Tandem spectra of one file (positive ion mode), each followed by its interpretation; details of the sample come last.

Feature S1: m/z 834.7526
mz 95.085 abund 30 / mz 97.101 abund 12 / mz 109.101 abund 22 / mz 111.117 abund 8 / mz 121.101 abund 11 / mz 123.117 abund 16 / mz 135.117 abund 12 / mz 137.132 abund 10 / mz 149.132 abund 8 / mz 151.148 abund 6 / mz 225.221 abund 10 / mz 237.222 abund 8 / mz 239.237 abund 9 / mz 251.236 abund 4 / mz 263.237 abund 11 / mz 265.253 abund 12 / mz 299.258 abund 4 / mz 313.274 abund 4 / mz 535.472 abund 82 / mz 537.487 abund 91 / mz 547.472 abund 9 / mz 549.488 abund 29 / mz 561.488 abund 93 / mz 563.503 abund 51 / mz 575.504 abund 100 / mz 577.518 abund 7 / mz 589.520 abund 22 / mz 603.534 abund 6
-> [M+NH4]+ of TG 49:2, C52H96O6 (rule-based lipid annotation). Eluted at 1641 s.
Annotated peaks: m/z 95.085 C7H11+; m/z 97.101 C7H13+; m/z 109.101 C8H13+; m/z 111.117 C8H15+; m/z 121.101 C9H13+; m/z 123.117 C9H15+; m/z 135.117 C10H15+; m/z 137.132 C10H17+; m/z 149.132 C11H17+; m/z 151.148 C11H19+; m/z 225.221 C15H29O+; m/z 237.222 C16H29O+; m/z 239.237 C16H31O+; m/z 251.236 C17H31O+; m/z 263.237 C18H31O+; m/z 265.253 C18H33O+; m/z 299.258 C18H35O3+; m/z 535.472 C34H63O4+; m/z 537.487 C34H65O4+; m/z 547.472 C35H63O4+; m/z 549.488 C35H65O4+; m/z 561.488 C36H65O4+; m/z 563.503 C36H67O4+; m/z 575.504 C37H67O4+; m/z 577.518 C37H69O4+; m/z 589.520 C38H69O4+; m/z 603.534 C39H71O4+

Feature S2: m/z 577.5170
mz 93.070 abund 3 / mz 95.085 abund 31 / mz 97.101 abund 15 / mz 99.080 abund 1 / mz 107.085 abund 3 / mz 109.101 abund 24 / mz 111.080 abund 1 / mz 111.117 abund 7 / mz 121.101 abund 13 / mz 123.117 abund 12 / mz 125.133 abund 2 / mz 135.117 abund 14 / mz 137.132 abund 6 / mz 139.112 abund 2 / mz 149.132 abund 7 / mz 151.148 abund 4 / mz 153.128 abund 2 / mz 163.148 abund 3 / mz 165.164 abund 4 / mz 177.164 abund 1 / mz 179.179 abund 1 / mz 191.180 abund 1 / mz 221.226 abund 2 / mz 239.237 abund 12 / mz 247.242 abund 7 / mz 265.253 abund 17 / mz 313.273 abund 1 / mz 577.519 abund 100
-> Ion formula C37H69O4+; adduct and structure open. Eluted at 1683 s.
Annotated peaks: m/z 93.070 C7H9+; m/z 95.085 C7H11+; m/z 97.101 C7H13+; m/z 107.085 C8H11+; m/z 109.101 C8H13+; m/z 111.117 C8H15+; m/z 121.101 C9H13+; m/z 123.117 C9H15+; m/z 125.133 C9H17+; m/z 135.117 C10H15+; m/z 137.132 C10H17+; m/z 139.112 C9H15O+; m/z 149.132 C11H17+; m/z 151.148 C11H19+; m/z 153.128 C10H17O+; m/z 163.148 C12H19+; m/z 165.164 C12H21+; m/z 221.226 C16H29+; m/z 239.237 C16H31O+; m/z 247.242 C18H31+; m/z 265.253 C18H33O+; m/z 577.519 C37H69O4+ (precursor)

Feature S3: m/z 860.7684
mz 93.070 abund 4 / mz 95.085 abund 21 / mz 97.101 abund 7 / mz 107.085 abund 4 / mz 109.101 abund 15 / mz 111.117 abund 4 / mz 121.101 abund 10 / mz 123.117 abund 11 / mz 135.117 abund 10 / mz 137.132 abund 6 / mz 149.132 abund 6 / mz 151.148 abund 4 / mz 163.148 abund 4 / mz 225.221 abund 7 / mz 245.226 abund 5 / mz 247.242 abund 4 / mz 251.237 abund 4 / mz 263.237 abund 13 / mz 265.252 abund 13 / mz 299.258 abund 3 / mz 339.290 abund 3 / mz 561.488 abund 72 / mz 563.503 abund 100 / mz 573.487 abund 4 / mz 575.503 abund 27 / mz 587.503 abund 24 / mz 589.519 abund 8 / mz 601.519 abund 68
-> [M+NH4]+ of TG 51:3, C54H98O6 (rule-based lipid annotation). Eluted at 1643 s.
Annotated peaks: m/z 95.085 C7H11+; m/z 97.101 C7H13+; m/z 107.085 C8H11+; m/z 109.101 C8H13+; m/z 111.117 C8H15+; m/z 121.101 C9H13+; m/z 123.117 C9H15+; m/z 135.117 C10H15+; m/z 137.132 C10H17+; m/z 149.132 C11H17+; m/z 151.148 C11H19+; m/z 225.221 C15H29O+; m/z 245.226 C18H29+; m/z 251.237 C17H31O+; m/z 263.237 C18H31O+; m/z 265.252 C18H33O+; m/z 561.488 C36H65O4+; m/z 563.503 C36H67O4+; m/z 573.487 C37H65O4+; m/z 575.503 C37H67O4+; m/z 587.503 C38H67O4+; m/z 589.519 C38H69O4+; m/z 601.519 C39H69O4+

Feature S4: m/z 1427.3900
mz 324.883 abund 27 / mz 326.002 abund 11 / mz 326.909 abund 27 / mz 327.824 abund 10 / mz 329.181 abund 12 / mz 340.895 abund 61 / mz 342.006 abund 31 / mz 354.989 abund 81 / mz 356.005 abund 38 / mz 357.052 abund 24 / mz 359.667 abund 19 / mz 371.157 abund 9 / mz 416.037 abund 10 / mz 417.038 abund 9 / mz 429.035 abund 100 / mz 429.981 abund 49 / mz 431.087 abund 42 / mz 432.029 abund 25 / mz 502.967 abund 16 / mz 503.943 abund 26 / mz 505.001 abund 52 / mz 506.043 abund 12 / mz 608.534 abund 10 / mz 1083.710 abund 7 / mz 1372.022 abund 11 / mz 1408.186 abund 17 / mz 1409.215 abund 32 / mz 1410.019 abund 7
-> No confident match or formula. Eluted at 1598 s.

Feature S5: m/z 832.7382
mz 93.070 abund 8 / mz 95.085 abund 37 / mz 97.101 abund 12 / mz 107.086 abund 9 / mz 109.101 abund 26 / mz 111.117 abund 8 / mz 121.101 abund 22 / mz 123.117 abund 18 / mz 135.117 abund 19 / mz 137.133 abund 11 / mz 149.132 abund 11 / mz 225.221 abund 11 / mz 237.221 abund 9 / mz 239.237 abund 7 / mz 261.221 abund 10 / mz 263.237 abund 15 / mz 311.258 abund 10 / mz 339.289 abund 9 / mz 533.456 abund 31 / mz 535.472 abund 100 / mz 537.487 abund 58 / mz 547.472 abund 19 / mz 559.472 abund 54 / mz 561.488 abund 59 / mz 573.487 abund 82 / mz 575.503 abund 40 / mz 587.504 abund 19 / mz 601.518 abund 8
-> [M+NH4]+ of TG 49:3, C52H94O6 (rule-based lipid annotation). Eluted at 1619 s.
Annotated peaks: m/z 93.070 C7H9+; m/z 95.085 C7H11+; m/z 97.101 C7H13+; m/z 107.086 C8H11+; m/z 109.101 C8H13+; m/z 111.117 C8H15+; m/z 121.101 C9H13+; m/z 123.117 C9H15+; m/z 135.117 C10H15+; m/z 137.133 C10H17+; m/z 149.132 C11H17+; m/z 225.221 C15H29O+; m/z 237.221 C16H29O+; m/z 239.237 C16H31O+; m/z 261.221 C18H29O+; m/z 263.237 C18H31O+; m/z 311.258 C19H35O3+; m/z 339.289 C21H39O3+; m/z 533.456 C34H61O4+; m/z 535.472 C34H63O4+; m/z 537.487 C34H65O4+; m/z 547.472 C35H63O4+; m/z 559.472 C36H63O4+; m/z 561.488 C36H65O4+; m/z 573.487 C37H65O4+; m/z 575.503 C37H67O4+; m/z 587.504 C38H67O4+; m/z 601.518 C39H69O4+

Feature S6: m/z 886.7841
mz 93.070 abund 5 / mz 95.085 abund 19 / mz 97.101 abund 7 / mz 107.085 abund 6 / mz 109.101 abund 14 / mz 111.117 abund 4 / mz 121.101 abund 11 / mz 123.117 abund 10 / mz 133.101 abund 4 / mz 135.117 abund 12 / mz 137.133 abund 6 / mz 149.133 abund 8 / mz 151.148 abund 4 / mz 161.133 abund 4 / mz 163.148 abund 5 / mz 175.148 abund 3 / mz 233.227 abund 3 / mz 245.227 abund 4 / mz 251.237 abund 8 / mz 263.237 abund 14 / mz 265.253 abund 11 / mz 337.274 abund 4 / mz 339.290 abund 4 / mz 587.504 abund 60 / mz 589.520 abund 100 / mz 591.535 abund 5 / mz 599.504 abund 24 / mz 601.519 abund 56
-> triacylglycerol; TG 53:4; C56H100O6; [M+NH4]+. Eluted at 1644 s.
Annotated peaks: m/z 93.070 C7H9+; m/z 95.085 C7H11+; m/z 97.101 C7H13+; m/z 107.085 C8H11+; m/z 109.101 C8H13+; m/z 111.117 C8H15+; m/z 121.101 C9H13+; m/z 123.117 C9H15+; m/z 135.117 C10H15+; m/z 137.133 C10H17+; m/z 149.133 C11H17+; m/z 163.148 C12H19+; m/z 245.227 C18H29+; m/z 251.237 C17H31O+; m/z 263.237 C18H31O+; m/z 265.253 C18H33O+; m/z 337.274 C21H37O3+; m/z 339.290 C21H39O3+; m/z 587.504 C38H67O4+; m/z 589.520 C38H69O4+; m/z 591.535 C38H71O4+; m/z 599.504 C39H67O4+; m/z 601.519 C39H69O4+

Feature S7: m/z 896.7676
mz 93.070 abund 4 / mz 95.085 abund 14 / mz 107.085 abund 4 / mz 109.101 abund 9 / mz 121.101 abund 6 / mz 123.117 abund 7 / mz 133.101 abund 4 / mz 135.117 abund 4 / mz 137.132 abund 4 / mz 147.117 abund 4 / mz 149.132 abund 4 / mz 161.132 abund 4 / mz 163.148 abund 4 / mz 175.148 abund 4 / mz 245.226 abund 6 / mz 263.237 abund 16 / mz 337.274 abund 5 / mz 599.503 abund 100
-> Lipid: TG 54:6 (C57H98O6, [M+NH4]+). Eluted at 1604 s.
Annotated peaks: m/z 93.070 C7H9+; m/z 95.085 C7H11+; m/z 109.101 C8H13+; m/z 121.101 C9H13+; m/z 123.117 C9H15+; m/z 133.101 C10H13+; m/z 135.117 C10H15+; m/z 147.117 C11H15+; m/z 175.148 C13H19+; m/z 245.226 C18H29+; m/z 263.237 C18H31O+; m/z 337.274 C21H37O3+; m/z 599.503 C39H67O4+

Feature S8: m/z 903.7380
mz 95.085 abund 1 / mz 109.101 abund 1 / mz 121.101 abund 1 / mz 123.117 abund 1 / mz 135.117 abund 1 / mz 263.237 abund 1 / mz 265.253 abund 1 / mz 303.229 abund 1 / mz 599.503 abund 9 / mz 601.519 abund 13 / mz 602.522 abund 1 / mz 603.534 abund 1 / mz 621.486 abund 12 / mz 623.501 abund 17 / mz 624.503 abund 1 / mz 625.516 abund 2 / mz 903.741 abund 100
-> Likely formula C57H100O6 ([M+Na]+, ion C57H100NaO6+). Eluted at 1635 s.
Annotated peaks: m/z 95.085 C7H11+; m/z 109.101 C8H13+; m/z 123.117 C9H15+; m/z 135.117 C10H15+; m/z 263.237 C18H31O+; m/z 265.253 C18H33O+; m/z 303.229 C18H32NaO2+; m/z 599.503 C39H67O4+; m/z 601.519 C39H69O4+; m/z 603.534 C39H71O4+; m/z 625.516 C39H70NaO4+; m/z 903.741 C57H100NaO6+ (precursor)

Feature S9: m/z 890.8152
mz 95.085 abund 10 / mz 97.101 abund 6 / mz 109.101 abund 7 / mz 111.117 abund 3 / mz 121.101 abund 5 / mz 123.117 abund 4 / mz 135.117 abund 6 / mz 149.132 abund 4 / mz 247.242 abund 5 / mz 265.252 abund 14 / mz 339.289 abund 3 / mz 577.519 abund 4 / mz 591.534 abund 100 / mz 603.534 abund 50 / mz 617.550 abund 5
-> triacylglycerol; TG 53:2; C56H104O6; [M+NH4]+. Eluted at 1693 s.
Annotated peaks: m/z 95.085 C7H11+; m/z 97.101 C7H13+; m/z 109.101 C8H13+; m/z 121.101 C9H13+; m/z 123.117 C9H15+; m/z 135.117 C10H15+; m/z 247.242 C18H31+; m/z 265.252 C18H33O+; m/z 577.519 C37H69O4+; m/z 591.534 C38H71O4+; m/z 603.534 C39H71O4+; m/z 617.550 C40H73O4+

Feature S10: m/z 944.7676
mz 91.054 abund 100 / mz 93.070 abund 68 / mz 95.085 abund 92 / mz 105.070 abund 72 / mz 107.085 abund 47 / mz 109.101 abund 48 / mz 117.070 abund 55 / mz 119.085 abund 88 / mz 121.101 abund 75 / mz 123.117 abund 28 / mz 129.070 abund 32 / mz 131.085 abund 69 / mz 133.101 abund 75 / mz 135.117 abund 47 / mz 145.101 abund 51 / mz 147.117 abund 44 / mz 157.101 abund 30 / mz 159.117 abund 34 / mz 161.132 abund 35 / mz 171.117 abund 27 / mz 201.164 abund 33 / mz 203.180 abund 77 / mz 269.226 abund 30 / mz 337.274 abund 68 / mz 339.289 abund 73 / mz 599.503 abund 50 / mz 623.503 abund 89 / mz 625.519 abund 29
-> triacylglycerol; TG 58:10; C61H98O6; [M+NH4]+. Eluted at 1593 s.
Annotated peaks: m/z 91.054 C7H7+; m/z 93.070 C7H9+; m/z 95.085 C7H11+; m/z 105.070 C8H9+; m/z 107.085 C8H11+; m/z 109.101 C8H13+; m/z 117.070 C9H9+; m/z 119.085 C9H11+; m/z 121.101 C9H13+; m/z 123.117 C9H15+; m/z 129.070 C10H9+; m/z 131.085 C10H11+; m/z 133.101 C10H13+; m/z 135.117 C10H15+; m/z 145.101 C11H13+; m/z 147.117 C11H15+; m/z 157.101 C12H13+; m/z 159.117 C12H15+; m/z 161.132 C12H17+; m/z 171.117 C13H15+; m/z 201.164 C15H21+; m/z 203.180 C15H23+; m/z 269.226 C20H29+; m/z 337.274 C21H37O3+; m/z 339.289 C21H39O3+; m/z 599.503 C39H67O4+; m/z 623.503 C41H67O4+; m/z 625.519 C41H69O4+

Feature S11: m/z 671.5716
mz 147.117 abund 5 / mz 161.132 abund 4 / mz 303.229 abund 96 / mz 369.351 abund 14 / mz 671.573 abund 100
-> [M+Na]+ of C45H76O2. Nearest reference: CE 18:2; the fit is partial. Double-bond position and branching are not determined. Belongs to cholesteryl ester. Eluted at 1706 s.
Annotated peaks: m/z 161.132 C12H17+; m/z 303.229 C18H32NaO2+; m/z 369.351 C27H45+; m/z 671.573 C45H76NaO2+ (precursor)

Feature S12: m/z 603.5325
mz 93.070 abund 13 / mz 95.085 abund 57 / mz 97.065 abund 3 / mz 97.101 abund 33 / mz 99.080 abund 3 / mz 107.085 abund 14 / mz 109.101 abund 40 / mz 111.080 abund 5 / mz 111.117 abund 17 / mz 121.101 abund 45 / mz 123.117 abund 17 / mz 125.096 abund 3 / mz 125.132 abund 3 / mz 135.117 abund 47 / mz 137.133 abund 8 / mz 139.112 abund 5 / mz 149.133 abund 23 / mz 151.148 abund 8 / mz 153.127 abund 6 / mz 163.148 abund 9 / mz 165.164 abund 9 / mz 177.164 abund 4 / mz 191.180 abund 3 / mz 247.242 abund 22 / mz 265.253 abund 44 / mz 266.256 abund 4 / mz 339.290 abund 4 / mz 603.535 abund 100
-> Ion formula C39H71O4+; adduct and structure open. Likely class: Glycerolipids. Eluted at 1684 s.
Annotated peaks: m/z 93.070 C7H9+; m/z 95.085 C7H11+; m/z 97.065 C6H9O+; m/z 97.101 C7H13+; m/z 99.080 C6H11O+; m/z 107.085 C8H11+; m/z 109.101 C8H13+; m/z 111.080 C7H11O+; m/z 111.117 C8H15+; m/z 121.101 C9H13+; m/z 123.117 C9H15+; m/z 125.096 C8H13O+; m/z 125.132 C9H17+; m/z 135.117 C10H15+; m/z 137.133 C10H17+; m/z 139.112 C9H15O+; m/z 149.133 C11H17+; m/z 151.148 C11H19+; m/z 153.127 C10H17O+; m/z 163.148 C12H19+; m/z 165.164 C12H21+; m/z 177.164 C13H21+; m/z 191.180 C14H23+; m/z 247.242 C18H31+; m/z 265.253 C18H33O+; m/z 339.290 C21H39O3+; m/z 603.535 C39H71O4+ (precursor)

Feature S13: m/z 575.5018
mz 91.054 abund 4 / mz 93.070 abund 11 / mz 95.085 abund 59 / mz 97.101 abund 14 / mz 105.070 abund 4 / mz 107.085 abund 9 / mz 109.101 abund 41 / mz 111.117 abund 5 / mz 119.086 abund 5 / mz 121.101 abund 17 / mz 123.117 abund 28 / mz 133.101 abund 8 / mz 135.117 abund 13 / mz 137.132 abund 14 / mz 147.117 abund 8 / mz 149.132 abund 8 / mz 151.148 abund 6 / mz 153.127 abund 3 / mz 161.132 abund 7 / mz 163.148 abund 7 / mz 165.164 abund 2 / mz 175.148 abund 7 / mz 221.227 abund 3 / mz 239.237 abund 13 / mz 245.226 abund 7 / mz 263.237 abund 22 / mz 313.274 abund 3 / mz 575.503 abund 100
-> Ion formula C37H67O4+; adduct and structure open. Likely class: Glycerolipids. Eluted at 1637 s.
Annotated peaks: m/z 91.054 C7H7+; m/z 93.070 C7H9+; m/z 95.085 C7H11+; m/z 97.101 C7H13+; m/z 105.070 C8H9+; m/z 107.085 C8H11+; m/z 109.101 C8H13+; m/z 111.117 C8H15+; m/z 119.086 C9H11+; m/z 121.101 C9H13+; m/z 123.117 C9H15+; m/z 133.101 C10H13+; m/z 135.117 C10H15+; m/z 137.132 C10H17+; m/z 147.117 C11H15+; m/z 149.132 C11H17+; m/z 151.148 C11H19+; m/z 153.127 C10H17O+; m/z 161.132 C12H17+; m/z 163.148 C12H19+; m/z 165.164 C12H21+; m/z 175.148 C13H19+; m/z 221.227 C16H29+; m/z 239.237 C16H31O+; m/z 245.226 C18H29+; m/z 263.237 C18H31O+; m/z 313.274 C19H37O3+; m/z 575.503 C37H67O4+ (precursor)

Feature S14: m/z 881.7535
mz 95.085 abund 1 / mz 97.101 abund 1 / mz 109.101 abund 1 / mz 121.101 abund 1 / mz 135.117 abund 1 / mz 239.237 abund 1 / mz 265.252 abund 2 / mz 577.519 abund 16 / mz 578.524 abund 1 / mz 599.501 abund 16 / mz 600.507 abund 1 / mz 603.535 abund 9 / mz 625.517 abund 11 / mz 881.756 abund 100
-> Likely formula C55H102O6 ([M+Na]+, ion C55H102NaO6+). Likely class: Glycerolipids. Eluted at 1682 s.
Annotated peaks: m/z 95.085 C7H11+; m/z 109.101 C8H13+; m/z 265.252 C18H33O+; m/z 577.519 C37H69O4+; m/z 603.535 C39H71O4+; m/z 625.517 C39H70NaO4+; m/z 881.756 C55H102NaO6+ (precursor)

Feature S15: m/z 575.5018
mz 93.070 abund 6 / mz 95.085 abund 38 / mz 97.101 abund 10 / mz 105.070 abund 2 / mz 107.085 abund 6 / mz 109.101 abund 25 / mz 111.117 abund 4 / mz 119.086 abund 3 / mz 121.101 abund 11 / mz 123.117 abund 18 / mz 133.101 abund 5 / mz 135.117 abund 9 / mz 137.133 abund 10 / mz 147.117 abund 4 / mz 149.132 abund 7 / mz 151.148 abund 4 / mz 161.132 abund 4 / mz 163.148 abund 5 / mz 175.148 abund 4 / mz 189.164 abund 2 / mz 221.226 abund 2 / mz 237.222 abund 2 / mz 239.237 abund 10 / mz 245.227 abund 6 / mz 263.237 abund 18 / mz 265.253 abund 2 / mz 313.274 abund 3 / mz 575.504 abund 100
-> Ion formula C37H67O4+; adduct and structure open. Likely class: Glycerolipids. Eluted at 1659 s.
Annotated peaks: m/z 93.070 C7H9+; m/z 95.085 C7H11+; m/z 97.101 C7H13+; m/z 105.070 C8H9+; m/z 107.085 C8H11+; m/z 109.101 C8H13+; m/z 111.117 C8H15+; m/z 119.086 C9H11+; m/z 121.101 C9H13+; m/z 123.117 C9H15+; m/z 133.101 C10H13+; m/z 135.117 C10H15+; m/z 137.133 C10H17+; m/z 147.117 C11H15+; m/z 149.132 C11H17+; m/z 151.148 C11H19+; m/z 161.132 C12H17+; m/z 163.148 C12H19+; m/z 175.148 C13H19+; m/z 189.164 C14H21+; m/z 221.226 C16H29+; m/z 237.222 C16H29O+; m/z 239.237 C16H31O+; m/z 245.227 C18H29+; m/z 263.237 C18H31O+; m/z 265.253 C18H33O+; m/z 313.274 C19H37O3+; m/z 575.504 C37H67O4+ (precursor)

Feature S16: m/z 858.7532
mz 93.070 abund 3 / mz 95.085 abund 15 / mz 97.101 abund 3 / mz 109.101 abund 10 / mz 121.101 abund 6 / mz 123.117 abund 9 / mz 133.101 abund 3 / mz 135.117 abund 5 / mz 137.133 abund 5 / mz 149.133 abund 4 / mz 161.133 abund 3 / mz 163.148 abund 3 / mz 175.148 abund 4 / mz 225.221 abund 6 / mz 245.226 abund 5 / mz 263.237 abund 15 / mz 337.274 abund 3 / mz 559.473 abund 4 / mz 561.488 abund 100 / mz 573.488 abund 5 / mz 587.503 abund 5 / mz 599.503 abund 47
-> Level 3: TG 51:4 | C54H96O6 | [M+NH4]+. Sum composition; the individual chains are not resolved. Eluted at 1616 s.
Annotated peaks: m/z 95.085 C7H11+; m/z 109.101 C8H13+; m/z 121.101 C9H13+; m/z 123.117 C9H15+; m/z 135.117 C10H15+; m/z 137.133 C10H17+; m/z 225.221 C15H29O+; m/z 245.226 C18H29+; m/z 263.237 C18H31O+; m/z 559.473 C36H63O4+; m/z 561.488 C36H65O4+; m/z 573.488 C37H65O4+; m/z 587.503 C38H67O4+; m/z 599.503 C39H67O4+

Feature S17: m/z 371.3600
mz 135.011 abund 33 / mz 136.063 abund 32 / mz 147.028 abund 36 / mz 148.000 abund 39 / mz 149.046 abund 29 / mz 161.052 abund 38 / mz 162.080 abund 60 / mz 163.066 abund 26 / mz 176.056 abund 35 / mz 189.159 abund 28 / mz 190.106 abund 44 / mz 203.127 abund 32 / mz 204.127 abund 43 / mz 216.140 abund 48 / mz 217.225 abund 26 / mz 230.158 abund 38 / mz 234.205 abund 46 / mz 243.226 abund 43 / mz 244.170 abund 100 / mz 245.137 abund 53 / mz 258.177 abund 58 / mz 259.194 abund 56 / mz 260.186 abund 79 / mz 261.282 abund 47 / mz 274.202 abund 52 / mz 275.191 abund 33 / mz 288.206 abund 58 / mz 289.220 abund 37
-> No annotation. Eluted at 1699 s.

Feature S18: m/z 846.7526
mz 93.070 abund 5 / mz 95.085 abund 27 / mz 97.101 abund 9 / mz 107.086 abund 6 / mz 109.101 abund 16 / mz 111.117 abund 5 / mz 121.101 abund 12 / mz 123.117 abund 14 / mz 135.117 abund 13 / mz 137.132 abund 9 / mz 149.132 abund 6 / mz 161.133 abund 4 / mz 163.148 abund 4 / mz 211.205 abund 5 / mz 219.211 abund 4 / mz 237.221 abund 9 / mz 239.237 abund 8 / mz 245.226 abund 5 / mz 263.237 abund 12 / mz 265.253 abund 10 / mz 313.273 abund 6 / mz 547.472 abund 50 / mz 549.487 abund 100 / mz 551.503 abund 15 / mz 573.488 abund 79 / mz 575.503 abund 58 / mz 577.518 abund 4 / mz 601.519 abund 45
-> [M+NH4]+ of TG 50:3, C53H96O6 (rule-based lipid annotation). Eluted at 1634 s.
Annotated peaks: m/z 93.070 C7H9+; m/z 95.085 C7H11+; m/z 97.101 C7H13+; m/z 107.086 C8H11+; m/z 109.101 C8H13+; m/z 111.117 C8H15+; m/z 121.101 C9H13+; m/z 123.117 C9H15+; m/z 135.117 C10H15+; m/z 137.132 C10H17+; m/z 149.132 C11H17+; m/z 161.133 C12H17+; m/z 163.148 C12H19+; m/z 211.205 C14H27O+; m/z 237.221 C16H29O+; m/z 239.237 C16H31O+; m/z 245.226 C18H29+; m/z 263.237 C18H31O+; m/z 265.253 C18H33O+; m/z 313.273 C19H37O3+; m/z 547.472 C35H63O4+; m/z 549.487 C35H65O4+; m/z 551.503 C35H67O4+; m/z 573.488 C37H65O4+; m/z 575.503 C37H67O4+; m/z 577.518 C37H69O4+; m/z 601.519 C39H69O4+

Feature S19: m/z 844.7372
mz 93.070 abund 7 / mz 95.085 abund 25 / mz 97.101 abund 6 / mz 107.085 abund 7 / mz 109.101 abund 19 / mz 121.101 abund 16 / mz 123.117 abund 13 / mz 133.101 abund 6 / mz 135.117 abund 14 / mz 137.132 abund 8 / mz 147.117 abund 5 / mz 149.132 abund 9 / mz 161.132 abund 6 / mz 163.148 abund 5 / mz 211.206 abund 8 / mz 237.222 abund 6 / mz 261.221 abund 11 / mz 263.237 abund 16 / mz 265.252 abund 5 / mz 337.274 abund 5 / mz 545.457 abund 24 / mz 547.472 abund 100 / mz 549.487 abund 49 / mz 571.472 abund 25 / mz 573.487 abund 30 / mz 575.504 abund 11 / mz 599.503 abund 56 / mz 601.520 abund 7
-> triacylglycerol; TG 50:4; C53H94O6; [M+NH4]+. Eluted at 1606 s.
Annotated peaks: m/z 93.070 C7H9+; m/z 95.085 C7H11+; m/z 97.101 C7H13+; m/z 107.085 C8H11+; m/z 109.101 C8H13+; m/z 121.101 C9H13+; m/z 123.117 C9H15+; m/z 133.101 C10H13+; m/z 135.117 C10H15+; m/z 137.132 C10H17+; m/z 147.117 C11H15+; m/z 149.132 C11H17+; m/z 161.132 C12H17+; m/z 163.148 C12H19+; m/z 211.206 C14H27O+; m/z 237.222 C16H29O+; m/z 261.221 C18H29O+; m/z 263.237 C18H31O+; m/z 265.252 C18H33O+; m/z 337.274 C21H37O3+; m/z 545.457 C35H61O4+; m/z 547.472 C35H63O4+; m/z 549.487 C35H65O4+; m/z 571.472 C37H63O4+; m/z 573.487 C37H65O4+; m/z 575.504 C37H67O4+; m/z 599.503 C39H67O4+; m/z 601.520 C39H69O4+

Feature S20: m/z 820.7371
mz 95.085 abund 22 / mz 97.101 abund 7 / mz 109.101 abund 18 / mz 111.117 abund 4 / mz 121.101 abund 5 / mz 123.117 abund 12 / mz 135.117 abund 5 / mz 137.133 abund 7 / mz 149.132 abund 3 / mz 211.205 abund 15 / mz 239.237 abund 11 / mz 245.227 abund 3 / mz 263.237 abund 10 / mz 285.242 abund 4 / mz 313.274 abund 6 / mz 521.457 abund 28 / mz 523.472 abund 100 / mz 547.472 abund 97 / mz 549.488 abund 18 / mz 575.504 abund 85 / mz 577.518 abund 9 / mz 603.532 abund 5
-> Level 3: TG 48:2 | C51H94O6 | [M+NH4]+. Eluted at 1632 s.
Annotated peaks: m/z 95.085 C7H11+; m/z 97.101 C7H13+; m/z 109.101 C8H13+; m/z 111.117 C8H15+; m/z 121.101 C9H13+; m/z 123.117 C9H15+; m/z 135.117 C10H15+; m/z 137.133 C10H17+; m/z 211.205 C14H27O+; m/z 239.237 C16H31O+; m/z 263.237 C18H31O+; m/z 285.242 C17H33O3+; m/z 313.274 C19H37O3+; m/z 521.457 C33H61O4+; m/z 523.472 C33H63O4+; m/z 547.472 C35H63O4+; m/z 549.488 C35H65O4+; m/z 575.504 C37H67O4+; m/z 577.518 C37H69O4+; m/z 603.532 C39H71O4+

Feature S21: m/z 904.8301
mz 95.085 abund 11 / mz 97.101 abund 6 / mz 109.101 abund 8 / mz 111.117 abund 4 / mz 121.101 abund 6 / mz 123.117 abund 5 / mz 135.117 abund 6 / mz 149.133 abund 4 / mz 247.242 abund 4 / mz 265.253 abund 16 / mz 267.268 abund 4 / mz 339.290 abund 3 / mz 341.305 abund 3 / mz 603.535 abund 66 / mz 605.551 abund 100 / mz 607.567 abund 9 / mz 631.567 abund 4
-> triacylglycerol; TG 54:2; C57H106O6; [M+NH4]+. Eluted at 1720 s.
Annotated peaks: m/z 95.085 C7H11+; m/z 97.101 C7H13+; m/z 109.101 C8H13+; m/z 121.101 C9H13+; m/z 123.117 C9H15+; m/z 135.117 C10H15+; m/z 247.242 C18H31+; m/z 265.253 C18H33O+; m/z 267.268 C18H35O+; m/z 603.535 C39H71O4+; m/z 605.551 C39H73O4+; m/z 607.567 C39H75O4+; m/z 631.567 C41H75O4+

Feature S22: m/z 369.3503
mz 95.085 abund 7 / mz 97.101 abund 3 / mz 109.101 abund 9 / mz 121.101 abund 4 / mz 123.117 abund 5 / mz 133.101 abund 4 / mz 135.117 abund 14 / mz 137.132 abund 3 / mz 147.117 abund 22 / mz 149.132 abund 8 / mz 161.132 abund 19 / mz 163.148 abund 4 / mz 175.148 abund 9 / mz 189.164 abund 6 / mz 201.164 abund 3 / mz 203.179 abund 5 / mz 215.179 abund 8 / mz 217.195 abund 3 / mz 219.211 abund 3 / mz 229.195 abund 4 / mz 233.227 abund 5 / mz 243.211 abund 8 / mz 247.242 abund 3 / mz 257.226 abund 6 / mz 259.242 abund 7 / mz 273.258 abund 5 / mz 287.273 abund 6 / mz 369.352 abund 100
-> Ion formula C27H45+; adduct and structure open. Likely class: Steroids and steroid derivatives. Eluted at 1662 s.
Annotated peaks: m/z 95.085 C7H11+; m/z 97.101 C7H13+; m/z 109.101 C8H13+; m/z 121.101 C9H13+; m/z 123.117 C9H15+; m/z 133.101 C10H13+; m/z 135.117 C10H15+; m/z 137.132 C10H17+; m/z 147.117 C11H15+; m/z 149.132 C11H17+; m/z 161.132 C12H17+; m/z 163.148 C12H19+; m/z 175.148 C13H19+; m/z 189.164 C14H21+; m/z 201.164 C15H21+; m/z 203.179 C15H23+; m/z 215.179 C16H23+; m/z 217.195 C16H25+; m/z 219.211 C16H27+; m/z 229.195 C17H25+; m/z 233.227 C17H29+; m/z 243.211 C18H27+; m/z 247.242 C18H31+; m/z 257.226 C19H29+; m/z 259.242 C19H31+; m/z 273.258 C20H33+ (loss of C7H12); m/z 287.273 C21H35+ (loss of C6H10); m/z 369.352 C27H45+ (precursor)

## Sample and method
Organism: Homo sapiens
Mass spectrometer: LTQ Velos ETD
Clinical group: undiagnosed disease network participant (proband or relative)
Method: LC-MS/MS lipidomics, positive mode
Material: blood plasma
Project: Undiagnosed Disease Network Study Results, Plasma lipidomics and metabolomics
